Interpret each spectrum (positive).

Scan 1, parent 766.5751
[(86.0967, 5) [C5H12N+],(184.0740, 100) [C5H15NO4P+],(625.5215, 9)]
Call: Composition C44H81NO7P+; not identified further. Likely class: Glycerophospholipids. Confidence 0.99. Retention time: 10.1 min. Collision energy 27.5.

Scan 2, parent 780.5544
[(81.0704, 4) [C6H9+],(86.0968, 32) [C5H12N+],(91.9507, 25),(95.0858, 5) [C7H11+],(109.1015, 5) [C8H13+],(146.9823, 100) [C2H5NaO4P+],(184.0739, 69),(575.5040, 21),(597.4872, 58),(721.4755, 11)]
Call: Ion C42H80NNaO8P+, likely [M+Na]+ of C42H80NO8P; structure open. Likely class: Glycerophospholipids. Confidence 0.97. Retention time: 10.2 min. Collision energy 27.5.

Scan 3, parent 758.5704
[(184.0741, 100) [C5H15NO4P+]]
Call: Lipid PC 34:2 (C42H80NO8P, [M+H]+); chains and positions are not fixed. Confidence 0.99. Retention time: 10.3 min. Collision energy 27.5.

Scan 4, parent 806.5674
[(86.0966, 6) [C5H12N+],(91.9500, 4),(146.9828, 4),(184.0740, 100) [C5H15NO4P+]]
Call: Lipid PC 38:6 (C46H80NO8P, [M+H]+); chains and positions are not fixed. Confidence 0.95. Retention time: 10.6 min. Collision energy 27.5.

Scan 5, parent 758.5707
[(184.0740, 100) [C5H15NO4P+]]
Call: Lipid PC 34:2 (C42H80NO8P, [M+H]+); chains and positions are not fixed. Confidence 0.99. Retention time: 10.7 min. Collision energy 27.5.

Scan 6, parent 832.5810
[(86.0967, 43) [C5H12N+],(91.9539, 5),(95.0858, 4) [C7H11+],(146.9822, 88) [C2H5NaO4P+],(184.0742, 6),(341.3066, 11) [C21H41O3+],(489.2411, 5) [C25H39NaO6P+],(627.5380, 10),(649.5189, 100),(773.5128, 14) [C43H75NaO8P+ (C3H9N lost)]]
Call: Ion C46H84NNaO8P+, likely [M+Na]+ of C46H84NO8P; structure open. Confidence 0.95. Retention time: 10.7 min. Collision energy 27.5.

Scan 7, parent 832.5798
[(80.8905, 4),(86.0967, 42) [C5H12N+],(91.9515, 32),(146.9822, 86) [C2H5NaO4P+],(184.0736, 21),(341.3092, 10) [C24H39N+•],(489.2390, 4) [C25H39NaO6P+],(627.5356, 10),(649.5175, 100),(773.5046, 14),(832.5780, 4) [C46H84NNaO8P+ (precursor)]]
Call: Ion C46H84NNaO8P+, likely [M+Na]+ of C46H84NO8P; structure open. Likely class: Glycerophospholipids. Confidence 0.95. Retention time: 11.1 min. Collision energy 27.5.

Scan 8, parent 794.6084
[(86.0968, 4) [C5H12N+],(91.9499, 16),(184.0740, 100) [C5H15NO4P+],(653.5534, 5)]
Call: Lipid: PC O-38:5 (C46H84NO7P, [M+H]+). Retention time: 11.4 min. Collision energy 27.5.

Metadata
Mass spectrometer: Thermo Q Exactive Orbitrap
Sample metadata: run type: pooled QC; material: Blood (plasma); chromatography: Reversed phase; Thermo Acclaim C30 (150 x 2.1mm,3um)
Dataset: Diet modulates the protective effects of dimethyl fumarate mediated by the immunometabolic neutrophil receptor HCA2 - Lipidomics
